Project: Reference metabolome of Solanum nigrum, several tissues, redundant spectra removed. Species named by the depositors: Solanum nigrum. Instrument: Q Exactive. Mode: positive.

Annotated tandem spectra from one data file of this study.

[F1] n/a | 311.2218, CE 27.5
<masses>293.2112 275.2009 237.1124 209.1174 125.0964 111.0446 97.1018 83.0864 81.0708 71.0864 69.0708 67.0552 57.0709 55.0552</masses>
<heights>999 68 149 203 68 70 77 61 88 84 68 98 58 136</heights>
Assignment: Composition C18H31O4+; not identified further.
Assigned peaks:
293.2112: C18H29O3+ (loss of H2O)
275.2009: C18H27O2+ (loss of 2 H2O)
209.1174: C12H17O3+ (loss of C6H14O)
125.0964: C8H13O+ (loss of C10H18O3)
111.0446: C6H7O2+
97.1018: C7H13+
83.0864: C6H11+
81.0708: C6H9+
71.0864: C5H11+
69.0708: C5H9+
67.0552: C5H7+
57.0709: C4H9+
55.0552: C4H7+

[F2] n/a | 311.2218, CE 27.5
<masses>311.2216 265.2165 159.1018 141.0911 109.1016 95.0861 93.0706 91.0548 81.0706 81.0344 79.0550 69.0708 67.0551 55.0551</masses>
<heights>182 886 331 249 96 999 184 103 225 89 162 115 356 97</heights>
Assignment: Composition C18H31O4+; not identified further.
Assigned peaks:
311.2216: C18H31O4+ (precursor)
265.2165: C17H29O2+ (loss of CH2O2)
159.1018: C8H15O3+ (loss of C10H16O)
141.0911: C8H13O2+ (loss of C10H18O2)
109.1016: C8H13+
95.0861: C7H11+
93.0706: C7H9+
91.0548: C7H7+
81.0706: C6H9+
81.0344: C5H5O+
79.0550: C6H7+
69.0708: C5H9+
67.0551: C5H7+
55.0551: C4H7+

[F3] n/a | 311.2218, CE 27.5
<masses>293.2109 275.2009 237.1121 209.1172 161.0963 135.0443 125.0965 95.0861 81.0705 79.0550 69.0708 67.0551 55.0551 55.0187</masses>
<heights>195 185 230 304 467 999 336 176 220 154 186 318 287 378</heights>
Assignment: Composition C18H31O4+; not identified further.
Assigned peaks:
275.2009: C18H27O2+ (loss of 2 H2O)
209.1172: C12H17O3+ (loss of C6H14O)
161.0963: C11H13O+ (loss of C7H18O3)
135.0443: C8H7O2+ (loss of C10H24O2)
125.0965: C8H13O+ (loss of C10H18O3)
95.0861: C7H11+
81.0705: C6H9+
79.0550: C6H7+
69.0708: C5H9+
67.0551: C5H7+
55.0551: C4H7+
55.0187: C3H3O+

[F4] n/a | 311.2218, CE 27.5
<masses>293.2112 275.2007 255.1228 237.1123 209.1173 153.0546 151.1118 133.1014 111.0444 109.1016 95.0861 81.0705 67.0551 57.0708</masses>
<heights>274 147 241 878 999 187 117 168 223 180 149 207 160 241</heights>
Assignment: Composition C18H31O4+; not identified further.
Assigned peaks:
293.2112: C18H29O3+ (loss of H2O)
275.2007: C18H27O2+ (loss of 2 H2O)
209.1173: C12H17O3+ (loss of C6H14O)
153.0546: C8H9O3+ (loss of C10H22O)
151.1118: C10H15O+ (loss of C8H16O3)
133.1014: C10H13+ (loss of C8H18O4)
111.0444: C6H7O2+
109.1016: C8H13+
95.0861: C7H11+
81.0705: C6H9+
67.0551: C5H7+
57.0708: C4H9+

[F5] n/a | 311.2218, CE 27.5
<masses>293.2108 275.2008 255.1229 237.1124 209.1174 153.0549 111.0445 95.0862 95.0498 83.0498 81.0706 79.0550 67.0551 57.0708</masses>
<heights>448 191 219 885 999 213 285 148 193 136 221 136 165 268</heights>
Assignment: Composition C18H31O4+; not identified further.
Assigned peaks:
275.2008: C18H27O2+ (loss of 2 H2O)
209.1174: C12H17O3+ (loss of C6H14O)
153.0549: C8H9O3+ (loss of C10H22O)
111.0445: C6H7O2+
95.0862: C7H11+
95.0498: C6H7O+
83.0498: C5H7O+
81.0706: C6H9+
79.0550: C6H7+
67.0551: C5H7+
57.0708: C4H9+

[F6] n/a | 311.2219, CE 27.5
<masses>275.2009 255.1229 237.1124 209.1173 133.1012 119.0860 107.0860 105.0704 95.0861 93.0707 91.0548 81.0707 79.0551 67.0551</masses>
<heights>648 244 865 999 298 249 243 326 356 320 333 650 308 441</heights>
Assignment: Composition C18H31O4+; not identified further.
Assigned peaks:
275.2009: C18H27O2+ (loss of 2 H2O)
209.1173: C12H17O3+ (loss of C6H14O)
133.1012: C10H13+ (loss of C8H18O4)
119.0860: C9H11+ (loss of C9H20O4)
107.0860: C8H11+
105.0704: C8H9+
95.0861: C7H11+
93.0707: C7H9+
91.0548: C7H7+
81.0707: C6H9+
79.0551: C6H7+
67.0551: C5H7+

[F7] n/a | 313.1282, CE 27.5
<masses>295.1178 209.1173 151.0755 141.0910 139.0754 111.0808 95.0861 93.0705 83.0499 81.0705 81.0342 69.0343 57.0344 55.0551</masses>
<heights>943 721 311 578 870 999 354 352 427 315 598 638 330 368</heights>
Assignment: Composition C15H21O7+; not identified further.
Assigned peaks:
295.1178: C15H19O6+ (loss of H2O)
209.1173: C12H17O3+ (loss of C3H4O4)
151.0755: C9H11O2+ (loss of C6H10O5)
141.0910: C8H13O2+ (loss of C7H8O5)
139.0754: C8H11O2+ (loss of C7H10O5)
111.0808: C7H11O+
95.0861: C7H11+
93.0705: C7H9+
83.0499: C5H7O+
81.0705: C6H9+
81.0342: C5H5O+
69.0343: C4H5O+
57.0344: C3H5O+
55.0551: C4H7+

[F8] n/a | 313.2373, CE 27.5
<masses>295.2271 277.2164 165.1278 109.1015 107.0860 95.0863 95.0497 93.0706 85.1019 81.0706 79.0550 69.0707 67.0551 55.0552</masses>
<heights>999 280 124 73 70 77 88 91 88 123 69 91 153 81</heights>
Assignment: Composition C18H33O4+; not identified further.
Assigned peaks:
295.2271: C18H31O3+ (loss of H2O)
277.2164: C18H29O2+ (loss of 2 H2O)
165.1278: C11H17O+ (loss of C7H16O3)
109.1015: C8H13+
107.0860: C8H11+
95.0863: C7H11+
95.0497: C6H7O+
93.0706: C7H9+
85.1019: C6H13+
81.0706: C6H9+
79.0550: C6H7+
69.0707: C5H9+
67.0551: C5H7+
55.0552: C4H7+

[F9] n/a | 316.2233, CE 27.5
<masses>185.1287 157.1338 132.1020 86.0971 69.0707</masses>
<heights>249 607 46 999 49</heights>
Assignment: C15H30N3O4+; most likely C15H29N3O4 as [M+H]+. No structure assigned.
Structure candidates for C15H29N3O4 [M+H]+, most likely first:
Ala-Ile-Ile, CCC(C)C(NC(=O)C(NC(=O)C(C)N)C(C)CC)C(=O)O: 0.08
Ala-Ile-Leu, CCC(C)C(NC(=O)C(C)N)C(=O)NC(CC(C)C)C(=O)O: 0.06
Ala-Leu-Ile, CCC(C)C(NC(=O)C(CC(C)C)NC(=O)C(C)N)C(=O)O: 0.05
Ala-Leu-Leu, CC(C)CC(NC(=O)C(CC(C)C)NC(=O)C(C)N)C(=O)O: 0.03
not listed: 0.78
Assigned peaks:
185.1287: C9H17N2O2+ (loss of C6H13NO2)
157.1338: C8H17N2O+ (loss of C7H13NO3)
132.1020: C6H14NO2+ (loss of C9H16N2O2)
86.0971: C5H12N+
69.0707: C5H9+

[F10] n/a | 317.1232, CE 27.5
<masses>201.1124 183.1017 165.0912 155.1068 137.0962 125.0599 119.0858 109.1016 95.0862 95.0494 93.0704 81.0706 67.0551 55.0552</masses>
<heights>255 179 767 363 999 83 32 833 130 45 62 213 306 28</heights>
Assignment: C14H21O8+; most likely C14H20O8 as [M+H]+. No structure assigned.
Assigned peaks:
201.1124: C10H17O4+ (loss of C4H4O4)
183.1017: C10H15O3+ (loss of C4H6O5)
165.0912: C10H13O2+ (loss of C4H8O6)
155.1068: C9H15O2+ (loss of C5H6O6)
137.0962: C9H13O+ (loss of C5H8O7)
125.0599: C7H9O2+ (loss of C7H12O6)
109.1016: C8H13+
95.0862: C7H11+
95.0494: C6H7O+
93.0704: C7H9+
81.0706: C6H9+
67.0551: C5H7+

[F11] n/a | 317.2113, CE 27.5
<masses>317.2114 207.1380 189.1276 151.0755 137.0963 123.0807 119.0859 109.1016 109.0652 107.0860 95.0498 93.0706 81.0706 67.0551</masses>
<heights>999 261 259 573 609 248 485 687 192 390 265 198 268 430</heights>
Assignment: C20H29O3+; most likely C20H28O3 as [M+H]+. No structure assigned.
Structure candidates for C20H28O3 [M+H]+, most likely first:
hydroxyretinoate, CC(C=CC1=C(C)C(O)CCC1(C)C)=CC=CC(C)=CC(=O)O: 0.18
CC(C=CC1=C(C)C(=O)C(O)CC1(C)C)=CC=CC(C)=CCO: 0.07
CC(C=CC=C(C)C=CC(=O)C1(C)CC(O)CC1(C)C)=CC=O: 0.05
CC(C=CC=C(C)C=CC12OC1(C)CC(O)CC2(C)C)=CC=O (in silico): 0.03
not listed: 0.67
Assigned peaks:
317.2114: C20H29O3+ (precursor)
207.1380: C13H19O2+ (loss of C7H10O)
189.1276: C13H17O+ (loss of C7H12O2)
151.0755: C9H11O2+ (loss of C11H18O)
137.0963: C9H13O+ (loss of C11H16O2)
123.0807: C8H11O+ (loss of C12H18O2)
119.0859: C9H11+ (loss of C11H18O3)
109.1016: C8H13+
109.0652: C7H9O+
107.0860: C8H11+
95.0498: C6H7O+
93.0706: C7H9+
81.0706: C6H9+
67.0551: C5H7+

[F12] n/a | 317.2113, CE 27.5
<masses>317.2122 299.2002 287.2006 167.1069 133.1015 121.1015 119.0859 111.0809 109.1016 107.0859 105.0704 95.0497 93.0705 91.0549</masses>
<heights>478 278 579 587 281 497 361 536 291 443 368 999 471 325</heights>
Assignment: Composition C20H29O3+; not identified further.
Assigned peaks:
317.2122: C20H29O3+ (precursor)
287.2006: C19H27O2+ (loss of CH2O)
167.1069: C10H15O2+ (loss of C10H14O)
133.1015: C10H13+ (loss of C10H16O3)
121.1015: C9H13+ (loss of C11H16O3)
119.0859: C9H11+ (loss of C11H18O3)
111.0809: C7H11O+
109.1016: C8H13+
107.0859: C8H11+
105.0704: C8H9+
95.0497: C6H7O+
93.0705: C7H9+
91.0549: C7H7+

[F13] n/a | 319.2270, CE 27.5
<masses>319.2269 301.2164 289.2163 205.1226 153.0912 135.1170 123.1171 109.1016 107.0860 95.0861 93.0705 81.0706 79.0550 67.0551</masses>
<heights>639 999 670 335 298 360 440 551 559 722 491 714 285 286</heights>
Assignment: C20H31O3+; most likely C20H30O3 as [M+H]+. No structure assigned. Likely class: Prenol lipids.
Structure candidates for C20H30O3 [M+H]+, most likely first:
C=C1CCC2C(C)(CO)CCCC2(C)C1CCC1=CCOC1=O: 0.41
not listed: 0.59
Assigned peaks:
319.2269: C20H31O3+ (precursor)
301.2164: C20H29O2+ (loss of H2O)
289.2163: C19H29O2+ (loss of CH2O)
205.1226: C13H17O2+ (loss of C7H14O)
153.0912: C9H13O2+ (loss of C11H18O)
135.1170: C10H15+ (loss of C10H16O3)
123.1171: C9H15+ (loss of C11H16O3)
109.1016: C8H13+
107.0860: C8H11+
95.0861: C7H11+
93.0705: C7H9+
81.0706: C6H9+
79.0550: C6H7+
67.0551: C5H7+

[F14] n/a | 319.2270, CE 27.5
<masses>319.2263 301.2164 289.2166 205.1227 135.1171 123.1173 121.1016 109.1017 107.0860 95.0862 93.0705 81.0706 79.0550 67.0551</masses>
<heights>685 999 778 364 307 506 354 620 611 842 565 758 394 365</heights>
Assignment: C20H31O3+; most likely C20H30O3 as [M+H]+. No structure assigned.
Structure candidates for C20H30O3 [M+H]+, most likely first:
C=C1CCC2C(C)(CO)CCCC2(C)C1CCC1=CCOC1=O: 0.39
not listed: 0.61
Assigned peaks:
319.2263: C20H31O3+ (precursor)
301.2164: C20H29O2+ (loss of H2O)
289.2166: C19H29O2+ (loss of CH2O)
205.1227: C13H17O2+ (loss of C7H14O)
135.1171: C10H15+ (loss of C10H16O3)
123.1173: C9H15+ (loss of C11H16O3)
121.1016: C9H13+ (loss of C11H18O3)
109.1017: C8H13+
107.0860: C8H11+
95.0862: C7H11+
93.0705: C7H9+
81.0706: C6H9+
79.0550: C6H7+
67.0551: C5H7+

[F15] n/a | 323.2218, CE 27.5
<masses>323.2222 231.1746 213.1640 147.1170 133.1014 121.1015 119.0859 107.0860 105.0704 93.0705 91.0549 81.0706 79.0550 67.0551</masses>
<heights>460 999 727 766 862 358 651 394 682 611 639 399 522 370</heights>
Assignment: Composition C19H31O4+; not identified further.
Assigned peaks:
323.2222: C19H31O4+ (precursor)
231.1746: C16H23O+ (loss of C3H8O3)
213.1640: C16H21+ (loss of C3H10O4)
147.1170: C11H15+ (loss of C8H16O4)
133.1014: C10H13+ (loss of C9H18O4)
121.1015: C9H13+
119.0859: C9H11+
107.0860: C8H11+
105.0704: C8H9+
93.0705: C7H9+
91.0549: C7H7+
81.0706: C6H9+
79.0550: C6H7+
67.0551: C5H7+

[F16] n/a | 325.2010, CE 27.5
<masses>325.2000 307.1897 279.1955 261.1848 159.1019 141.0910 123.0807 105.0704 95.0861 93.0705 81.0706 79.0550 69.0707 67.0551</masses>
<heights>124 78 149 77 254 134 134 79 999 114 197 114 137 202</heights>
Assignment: Composition C18H29O5+; not identified further.
Assigned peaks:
325.2000: C18H29O5+ (precursor)
279.1955: C17H27O3+ (loss of CH2O2)
261.1848: C17H25O2+ (loss of CH2O2 + H2O)
159.1019: C8H15O3+ (loss of C10H14O2)
141.0910: C8H13O2+ (loss of C10H16O3)
123.0807: C8H11O+
105.0704: C8H9+
95.0861: C7H11+
93.0705: C7H9+
81.0706: C6H9+
79.0550: C6H7+
69.0707: C5H9+
67.0551: C5H7+

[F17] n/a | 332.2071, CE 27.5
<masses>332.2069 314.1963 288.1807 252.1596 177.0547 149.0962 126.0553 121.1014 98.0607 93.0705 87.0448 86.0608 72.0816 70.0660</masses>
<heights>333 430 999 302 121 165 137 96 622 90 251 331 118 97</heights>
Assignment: C16H30NO6+; most likely C16H29NO6 as [M+H]+. No structure assigned.
Assigned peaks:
332.2069: C16H30NO6+ (precursor)
314.1963: C16H28NO5+ (loss of H2O)
288.1807: C14H26NO5+ (loss of C2H4O)
252.1596: C14H22NO3+ (loss of C2H8O3)
177.0547: C10H9O3+ (loss of C6H21NO3)
149.0962: C10H13O+ (loss of C6H17NO5)
126.0553: C6H8NO2+
121.1014: C9H13+
98.0607: C5H8NO+
93.0705: C7H9+
87.0448: C4H7O2+
86.0608: C4H8NO+
72.0816: C4H10N+
70.0660: C4H8N+

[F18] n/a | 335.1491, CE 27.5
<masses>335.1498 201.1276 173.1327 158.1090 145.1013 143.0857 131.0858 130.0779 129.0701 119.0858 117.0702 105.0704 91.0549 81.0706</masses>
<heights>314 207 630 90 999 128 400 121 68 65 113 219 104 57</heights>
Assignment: Composition C18H23O6+; not identified further.
Assigned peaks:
335.1498: C18H23O6+ (precursor)
201.1276: C14H17O+ (loss of C4H6O5)
173.1327: C13H17+ (loss of C5H6O6)
145.1013: C11H13+ (loss of C7H10O6)
143.0857: C11H11+ (loss of C7H12O6)
131.0858: C10H11+
130.0779: C10H10+•
129.0701: C10H9+
119.0858: C9H11+
117.0702: C9H9+
105.0704: C8H9+
91.0549: C7H7+
81.0706: C6H9+

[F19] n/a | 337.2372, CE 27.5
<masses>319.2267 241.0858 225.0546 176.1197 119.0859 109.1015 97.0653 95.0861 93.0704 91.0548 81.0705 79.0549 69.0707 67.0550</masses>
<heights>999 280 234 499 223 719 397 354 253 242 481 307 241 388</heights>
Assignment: Composition C20H33O4+; not identified further.
Assigned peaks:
319.2267: C20H31O3+ (loss of H2O)
176.1197: C12H16O+•
119.0859: C9H11+
109.1015: C8H13+
97.0653: C6H9O+
95.0861: C7H11+
93.0704: C7H9+
91.0548: C7H7+
81.0705: C6H9+
79.0549: C6H7+
69.0707: C5H9+
67.0550: C5H7+

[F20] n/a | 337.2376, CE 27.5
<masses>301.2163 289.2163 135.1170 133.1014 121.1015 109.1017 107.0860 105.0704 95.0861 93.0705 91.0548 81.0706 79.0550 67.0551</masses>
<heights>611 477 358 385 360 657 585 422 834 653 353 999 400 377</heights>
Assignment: Composition C20H33O4+; not identified further.
Assigned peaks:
301.2163: C20H29O2+ (loss of 2 H2O)
289.2163: C19H29O2+ (loss of CH4O2)
135.1170: C10H15+
133.1014: C10H13+
121.1015: C9H13+
109.1017: C8H13+
107.0860: C8H11+
105.0704: C8H9+
95.0861: C7H11+
93.0705: C7H9+
91.0548: C7H7+
81.0706: C6H9+
79.0550: C6H7+
67.0551: C5H7+

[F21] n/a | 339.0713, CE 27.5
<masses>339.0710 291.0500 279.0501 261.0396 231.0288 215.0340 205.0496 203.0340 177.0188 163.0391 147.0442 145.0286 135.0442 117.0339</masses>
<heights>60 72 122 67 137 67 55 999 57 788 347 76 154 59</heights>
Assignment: C15H15O9+; most likely C15H14O9 as [M+H]+. No structure assigned.
Assigned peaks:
339.0710: C15H15O9+ (precursor)
291.0500: C14H11O7+ (loss of CH4O2)
279.0501: C13H11O7+ (loss of C2H4O2)
261.0396: C13H9O6+ (loss of C2H6O3)
231.0288: C12H7O5+ (loss of C3H8O4)
215.0340: C12H7O4+ (loss of C3H8O5)
205.0496: C11H9O4+ (loss of C4H6O5)
203.0340: C11H7O4+ (loss of C4H8O5)
177.0188: C9H5O4+ (loss of C6H10O5)
163.0391: C9H7O3+ (loss of C6H8O6)
147.0442: C9H7O2+ (loss of C6H8O7)
145.0286: C9H5O2+ (loss of C6H10O7)
135.0442: C8H7O2+
117.0339: C8H5O+

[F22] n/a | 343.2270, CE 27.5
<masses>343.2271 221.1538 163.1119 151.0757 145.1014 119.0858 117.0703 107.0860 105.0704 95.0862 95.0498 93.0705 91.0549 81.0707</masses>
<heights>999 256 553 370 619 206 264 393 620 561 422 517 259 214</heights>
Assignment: Composition C22H31O3+; not identified further.
Assigned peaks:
343.2271: C22H31O3+ (precursor)
221.1538: C14H21O2+ (loss of C8H10O)
163.1119: C11H15O+ (loss of C11H16O2)
151.0757: C9H11O2+ (loss of C13H20O)
145.1014: C11H13+ (loss of C11H18O3)
119.0858: C9H11+
117.0703: C9H9+
107.0860: C8H11+
105.0704: C8H9+
95.0862: C7H11+
95.0498: C6H7O+
93.0705: C7H9+
91.0549: C7H7+
81.0707: C6H9+

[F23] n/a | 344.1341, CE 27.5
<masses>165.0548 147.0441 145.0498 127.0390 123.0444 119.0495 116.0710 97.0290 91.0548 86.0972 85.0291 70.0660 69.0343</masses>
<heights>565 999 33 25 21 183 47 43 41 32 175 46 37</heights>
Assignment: C15H22NO8+; most likely C15H18O8 as [M+NH4]+. No structure assigned.
Structure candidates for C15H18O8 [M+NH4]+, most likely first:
O=C(O)C=Cc1ccc(OC2OC(CO)C(O)C(O)C2O)cc1: 0.30
Coumaroyl Hexoside, O=C(C=Cc1ccc(O)cc1)OC1OC(CO)C(O)C(O)C1O: 0.08
O=C(O)C=Cc1ccccc1OC1OC(CO)C(O)C(O)C1O: 0.05
not listed: 0.57
Assigned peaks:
165.0548: C9H9O3+ (loss of C6H13NO5)
147.0441: C9H7O2+ (loss of C6H15NO6)
119.0495: C8H7O+
97.0290: C5H5O2+
91.0548: C7H7+
85.0291: C4H5O2+

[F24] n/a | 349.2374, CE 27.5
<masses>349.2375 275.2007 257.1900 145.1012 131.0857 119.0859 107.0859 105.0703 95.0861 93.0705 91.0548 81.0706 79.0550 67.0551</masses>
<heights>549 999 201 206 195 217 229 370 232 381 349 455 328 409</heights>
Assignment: Composition C21H33O4+; not identified further.
Structure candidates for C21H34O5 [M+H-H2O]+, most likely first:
CCC=CCC1C(=O)C=CC1CCCCCCCC(=O)OCC(O)CO: 0.38
not listed: 0.62
Assigned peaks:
349.2375: C21H33O4+ (precursor)
275.2007: C18H27O2+ (loss of C3H6O2)
257.1900: C18H25O+ (loss of C3H8O3)
145.1012: C11H13+
131.0857: C10H11+
119.0859: C9H11+
107.0859: C8H11+
105.0703: C8H9+
95.0861: C7H11+
93.0705: C7H9+
91.0548: C7H7+
81.0706: C6H9+
79.0550: C6H7+
67.0551: C5H7+

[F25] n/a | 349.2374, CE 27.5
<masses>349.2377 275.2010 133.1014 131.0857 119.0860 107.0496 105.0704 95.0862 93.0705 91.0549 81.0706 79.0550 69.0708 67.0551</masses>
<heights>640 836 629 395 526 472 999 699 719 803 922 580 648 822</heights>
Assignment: Composition C21H33O4+; not identified further.
Structure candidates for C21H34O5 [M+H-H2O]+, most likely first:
CCC=CCC1C(=O)C=CC1CCCCCCCC(=O)OCC(O)CO: 0.38
not listed: 0.62
Assigned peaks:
349.2377: C21H33O4+ (precursor)
275.2010: C18H27O2+ (loss of C3H6O2)
133.1014: C10H13+
131.0857: C10H11+
119.0860: C9H11+
107.0496: C7H7O+
105.0704: C8H9+
95.0862: C7H11+
93.0705: C7H9+
91.0549: C7H7+
81.0706: C6H9+
79.0550: C6H7+
69.0708: C5H9+
67.0551: C5H7+

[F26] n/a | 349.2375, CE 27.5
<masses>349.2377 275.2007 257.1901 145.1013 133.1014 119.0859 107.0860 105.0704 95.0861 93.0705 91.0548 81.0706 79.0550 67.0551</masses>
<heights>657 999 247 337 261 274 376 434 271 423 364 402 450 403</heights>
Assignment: Composition C21H33O4+; not identified further.
Structure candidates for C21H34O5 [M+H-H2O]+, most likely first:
CCC=CCC1C(=O)C=CC1CCCCCCCC(=O)OCC(O)CO: 0.38
not listed: 0.62
Assigned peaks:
349.2377: C21H33O4+ (precursor)
275.2007: C18H27O2+ (loss of C3H6O2)
257.1901: C18H25O+ (loss of C3H8O3)
145.1013: C11H13+
133.1014: C10H13+
119.0859: C9H11+
107.0860: C8H11+
105.0704: C8H9+
95.0861: C7H11+
93.0705: C7H9+
91.0548: C7H7+
81.0706: C6H9+
79.0550: C6H7+
67.0551: C5H7+

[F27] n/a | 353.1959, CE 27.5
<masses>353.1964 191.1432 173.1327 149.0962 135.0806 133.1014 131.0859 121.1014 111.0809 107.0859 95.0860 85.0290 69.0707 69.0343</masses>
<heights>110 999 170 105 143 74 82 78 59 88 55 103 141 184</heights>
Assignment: Composition C19H29O6+; not identified further.
Assigned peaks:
353.1964: C19H29O6+ (precursor)
191.1432: C13H19O+ (loss of C6H10O5)
173.1327: C13H17+ (loss of C6H12O6)
149.0962: C10H13O+
135.0806: C9H11O+
133.1014: C10H13+
131.0859: C10H11+
121.1014: C9H13+
111.0809: C7H11O+
107.0859: C8H11+
95.0860: C7H11+
85.0290: C4H5O2+
69.0707: C5H9+
69.0343: C4H5O+

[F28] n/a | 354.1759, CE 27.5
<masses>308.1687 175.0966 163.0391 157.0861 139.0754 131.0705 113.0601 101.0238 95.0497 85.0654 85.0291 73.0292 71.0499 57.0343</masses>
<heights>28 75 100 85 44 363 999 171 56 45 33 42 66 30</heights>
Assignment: Composition C14H28NO9+; not identified further.
Assigned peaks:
175.0966: C8H15O4+ (loss of C6H13NO5)
163.0391: C9H7O3+ (loss of C5H21NO6)
157.0861: C8H13O3+ (loss of C6H15NO6)
139.0754: C8H11O2+
131.0705: C6H11O3+
113.0601: C6H9O2+
101.0238: C4H5O3+
95.0497: C6H7O+
85.0654: C5H9O+
73.0292: C3H5O2+
71.0499: C4H7O+

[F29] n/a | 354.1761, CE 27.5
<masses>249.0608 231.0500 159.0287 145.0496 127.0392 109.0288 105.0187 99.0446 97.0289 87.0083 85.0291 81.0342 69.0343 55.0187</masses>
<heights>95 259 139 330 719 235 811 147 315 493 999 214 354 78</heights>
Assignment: C14H28NO9+; most likely C14H24O9 as [M+NH4]+. No structure assigned.
Structure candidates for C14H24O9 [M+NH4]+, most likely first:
CC(C)CCOC1OC(COC(=O)CC(=O)O)C(O)C(O)C1O (in silico): 0.07
CCCCCOC1OC(COC(=O)CC(=O)O)C(O)C(O)C1O (in silico): 0.05
not listed: 0.88
Assigned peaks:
159.0287: C6H7O5+ (loss of C8H21NO4)
145.0496: C6H9O4+
127.0392: C6H7O3+
109.0288: C6H5O2+
105.0187: C3H5O4+
99.0446: C5H7O2+
97.0289: C5H5O2+
87.0083: C3H3O3+
85.0291: C4H5O2+
81.0342: C5H5O+
69.0343: C4H5O+
55.0187: C3H3O+

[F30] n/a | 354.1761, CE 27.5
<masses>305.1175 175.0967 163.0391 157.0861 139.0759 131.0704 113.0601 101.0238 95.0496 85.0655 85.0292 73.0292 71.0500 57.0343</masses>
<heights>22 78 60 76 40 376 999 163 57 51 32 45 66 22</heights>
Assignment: Composition C14H28NO9+; not identified further.
Assigned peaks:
175.0967: C8H15O4+ (loss of C6H13NO5)
163.0391: C9H7O3+ (loss of C5H21NO6)
157.0861: C8H13O3+ (loss of C6H15NO6)
139.0759: C8H11O2+
131.0704: C6H11O3+
113.0601: C6H9O2+
101.0238: C4H5O3+
95.0496: C6H7O+
85.0655: C5H9O+
73.0292: C3H5O2+
71.0500: C4H7O+

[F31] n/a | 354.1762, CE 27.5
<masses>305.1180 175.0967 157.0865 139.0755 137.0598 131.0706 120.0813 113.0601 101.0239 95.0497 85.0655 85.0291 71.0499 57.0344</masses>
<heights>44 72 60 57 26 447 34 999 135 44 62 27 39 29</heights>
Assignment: C14H28NO9+; most likely C14H24O9 as [M+NH4]+. No structure assigned.
Assigned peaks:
175.0967: C8H15O4+ (loss of C6H13NO5)
157.0865: C8H13O3+ (loss of C6H15NO6)
139.0755: C8H11O2+
131.0706: C6H11O3+
113.0601: C6H9O2+
101.0239: C4H5O3+
95.0497: C6H7O+
85.0655: C5H9O+

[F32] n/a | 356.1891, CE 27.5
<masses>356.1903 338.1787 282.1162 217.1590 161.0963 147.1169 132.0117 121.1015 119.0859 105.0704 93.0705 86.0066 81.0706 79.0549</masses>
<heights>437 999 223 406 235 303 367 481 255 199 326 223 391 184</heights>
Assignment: Composition C18H30NO4S+; not identified further.
Assigned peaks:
356.1903: C18H30NO4S+ (precursor)
338.1787: C18H28NO3S+ (loss of H2O)
282.1162: C14H20NO3S+ (loss of C4H10O)
217.1590: C15H21O+ (loss of C3H9NO3S)
161.0963: C11H13O+ (loss of C7H17NO3S)
147.1169: C11H15+
132.0117: C4H6NO2S+
121.1015: C9H13+
119.0859: C9H11+
105.0704: C8H9+
93.0705: C7H9+
86.0066: C3H4NS+
81.0706: C6H9+
79.0549: C6H7+

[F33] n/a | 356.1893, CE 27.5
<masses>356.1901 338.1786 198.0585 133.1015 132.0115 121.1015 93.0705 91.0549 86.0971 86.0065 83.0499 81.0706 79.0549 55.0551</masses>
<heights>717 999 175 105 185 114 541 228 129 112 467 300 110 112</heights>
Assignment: Composition C18H30NO4S+; not identified further.
Assigned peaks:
356.1901: C18H30NO4S+ (precursor)
338.1786: C18H28NO3S+ (loss of H2O)
198.0585: C9H12NO2S+ (loss of C9H18O2)
133.1015: C10H13+
132.0115: C4H6NO2S+
121.1015: C9H13+
93.0705: C7H9+
91.0549: C7H7+
86.0971: C5H12N+
86.0065: C3H4NS+
83.0499: C5H7O+
81.0706: C6H9+
79.0549: C6H7+
55.0551: C4H7+
